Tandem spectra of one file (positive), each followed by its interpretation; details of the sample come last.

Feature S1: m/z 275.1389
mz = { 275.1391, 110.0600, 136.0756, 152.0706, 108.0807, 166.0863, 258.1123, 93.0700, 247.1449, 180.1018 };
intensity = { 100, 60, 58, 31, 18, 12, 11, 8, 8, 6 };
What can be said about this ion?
Composition C15H19N2O3+; not identified further. tR 5.4 min.
Fragment ions: 93.0700 C7H9+; 108.0807 C7H10N+; 110.0600 C6H8NO+; 136.0756 C8H10NO+; 152.0706 C8H10NO2+; 166.0863 C9H12NO2+; 180.1018 C10H14NO2+; 247.1449 C14H19N2O2+; 258.1123 C15H16NO3+; 275.1391 precursor

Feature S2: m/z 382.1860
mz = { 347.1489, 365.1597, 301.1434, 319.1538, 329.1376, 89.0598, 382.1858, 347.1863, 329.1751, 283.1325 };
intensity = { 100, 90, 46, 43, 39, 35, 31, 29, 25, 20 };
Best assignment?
Likely formula C19H24O7 ([M+NH4]+, ion C19H28NO7+). tR 5.4 min.
Fragment ions: 89.0598 C4H9O2+; 283.1325 C18H19O3+; 301.1434 C18H21O4+; 319.1538 C18H23O5+; 329.1376 C19H21O5+; 347.1489 C19H23O6+; 365.1597 C19H25O7+; 382.1858 precursor

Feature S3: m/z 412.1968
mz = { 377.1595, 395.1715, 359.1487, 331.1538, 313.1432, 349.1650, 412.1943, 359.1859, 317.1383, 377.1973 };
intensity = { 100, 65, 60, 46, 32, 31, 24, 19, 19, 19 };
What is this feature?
Likely formula C20H26O8 ([M+NH4]+, ion C20H30NO8+). tR 5.5 min.
Fragment ions: 313.1432 C19H21O4+; 317.1383 C18H21O5+; 331.1538 C19H23O5+; 349.1650 C19H25O6+; 359.1487 C20H23O6+; 377.1595 C20H25O7+; 412.1943 precursor

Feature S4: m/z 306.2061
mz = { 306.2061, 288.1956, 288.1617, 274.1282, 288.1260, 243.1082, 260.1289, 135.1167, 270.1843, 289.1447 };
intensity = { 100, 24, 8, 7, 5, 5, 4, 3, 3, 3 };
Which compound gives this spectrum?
Composition C18H28NO3+; not identified further. tR 5.5 min.
Ranked candidates for C18H27NO3 [M+H]+: COc1cc2c(cc1O)CCN1CC(CC(C)C)C(O)CC21, p=0.14; not listed, p=0.86
Fragment ions: 135.1167 C10H15+; 270.1843 C18H24NO+; 288.1956 C18H26NO2+; 306.2061 precursor

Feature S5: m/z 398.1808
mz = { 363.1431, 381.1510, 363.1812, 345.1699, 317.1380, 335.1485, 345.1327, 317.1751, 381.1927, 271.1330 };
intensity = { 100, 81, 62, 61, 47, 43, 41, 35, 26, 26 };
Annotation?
Composition C19H28NO8+; not identified further. tR 5.5 min.
Fragment ions: 271.1330 C17H19O3+; 317.1380 C18H21O5+; 335.1485 C18H23O6+; 345.1327 C19H21O6+; 363.1431 C19H23O7+

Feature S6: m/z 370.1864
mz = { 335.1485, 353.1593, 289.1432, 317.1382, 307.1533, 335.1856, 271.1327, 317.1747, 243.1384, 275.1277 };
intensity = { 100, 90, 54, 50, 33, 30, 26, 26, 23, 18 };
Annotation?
Likely formula C18H24O7 ([M+NH4]+, ion C18H28NO7+). tR 5.5 min.
Fragment ions: 243.1384 C16H19O2+; 271.1327 C17H19O3+; 275.1277 C16H19O4+; 289.1432 C17H21O4+; 307.1533 C17H23O5+; 317.1382 C18H21O5+; 335.1485 C18H23O6+; 353.1593 C18H25O7+

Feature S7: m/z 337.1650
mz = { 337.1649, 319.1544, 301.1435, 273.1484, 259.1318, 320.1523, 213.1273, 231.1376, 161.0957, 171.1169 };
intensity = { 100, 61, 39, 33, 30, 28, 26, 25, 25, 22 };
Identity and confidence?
Likely formula C18H24O6 ([M+H]+, ion C18H25O6+). tR 5.5 min.
Fragment ions: 161.0957 C11H13O+; 171.1169 C13H15+; 213.1273 C15H17O+; 231.1376 C15H19O2+; 273.1484 C17H21O3+; 301.1435 C18H21O4+; 319.1544 C18H23O5+; 337.1649 precursor

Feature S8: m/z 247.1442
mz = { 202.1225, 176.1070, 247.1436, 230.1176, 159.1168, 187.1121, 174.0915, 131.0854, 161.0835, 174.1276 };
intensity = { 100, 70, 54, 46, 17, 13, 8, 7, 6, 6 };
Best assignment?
Composition C14H19N2O2+; not identified further. tR 5.5 min.
Fragment ions: 131.0854 C10H11+; 159.1168 C12H15+; 174.0915 C11H12NO+; 174.1276 C12H16N+; 176.1070 C11H14NO+; 187.1121 C13H15O+; 202.1225 C13H16NO+; 230.1176 C14H16NO2+; 247.1436 precursor

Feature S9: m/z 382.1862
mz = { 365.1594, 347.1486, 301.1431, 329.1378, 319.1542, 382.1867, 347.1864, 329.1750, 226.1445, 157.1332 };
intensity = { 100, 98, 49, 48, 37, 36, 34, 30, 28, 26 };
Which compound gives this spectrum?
Composition C19H28NO7+; not identified further. tR 5.5 min.
Fragment ions: 226.1445 C12H20NO3+; 301.1431 C18H21O4+; 319.1542 C18H23O5+; 329.1378 C19H21O5+; 347.1486 C19H23O6+; 365.1594 C19H25O7+; 382.1867 precursor

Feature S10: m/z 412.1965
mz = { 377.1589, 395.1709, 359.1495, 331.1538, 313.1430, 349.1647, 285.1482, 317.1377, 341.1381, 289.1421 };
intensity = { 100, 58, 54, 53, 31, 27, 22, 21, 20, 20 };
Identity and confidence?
Likely formula C20H26O8 ([M+NH4]+, ion C20H30NO8+). tR 5.6 min.
Fragment ions: 285.1482 C18H21O3+; 313.1430 C19H21O4+; 317.1377 C18H21O5+; 331.1538 C19H23O5+; 341.1381 C20H21O5+; 349.1647 C19H25O6+; 359.1495 C20H23O6+; 377.1589 C20H25O7+; 395.1709 C20H27O8+

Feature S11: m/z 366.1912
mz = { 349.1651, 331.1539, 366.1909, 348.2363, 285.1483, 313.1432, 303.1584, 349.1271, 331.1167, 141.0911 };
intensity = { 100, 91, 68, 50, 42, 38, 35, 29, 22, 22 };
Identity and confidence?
Likely formula C19H24O6 ([M+NH4]+, ion C19H28NO6+). tR 5.6 min.
Fragment ions: 141.0911 C8H13O2+; 285.1483 C18H21O3+; 303.1584 C18H23O4+; 313.1432 C19H21O4+; 331.1539 C19H23O5+; 349.1651 C19H25O6+; 366.1909 precursor

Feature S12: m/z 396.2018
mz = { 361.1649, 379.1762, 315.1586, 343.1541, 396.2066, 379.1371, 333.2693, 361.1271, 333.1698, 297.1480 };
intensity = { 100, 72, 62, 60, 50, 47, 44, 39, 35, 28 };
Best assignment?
Composition C20H30NO7+; not identified further. tR 5.6 min.
Fragment ions: 297.1480 C19H21O3+; 315.1586 C19H23O4+; 333.1698 C19H25O5+; 343.1541 C20H23O5+; 361.1649 C20H25O6+; 379.1762 C20H27O7+

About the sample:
Source given for the study: environmental samples
Acquired on: Q Exactive
Sample: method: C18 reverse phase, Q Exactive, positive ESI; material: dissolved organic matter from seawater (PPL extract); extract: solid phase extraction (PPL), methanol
Title: Lab ETNP 2017 and 2018
MassIVE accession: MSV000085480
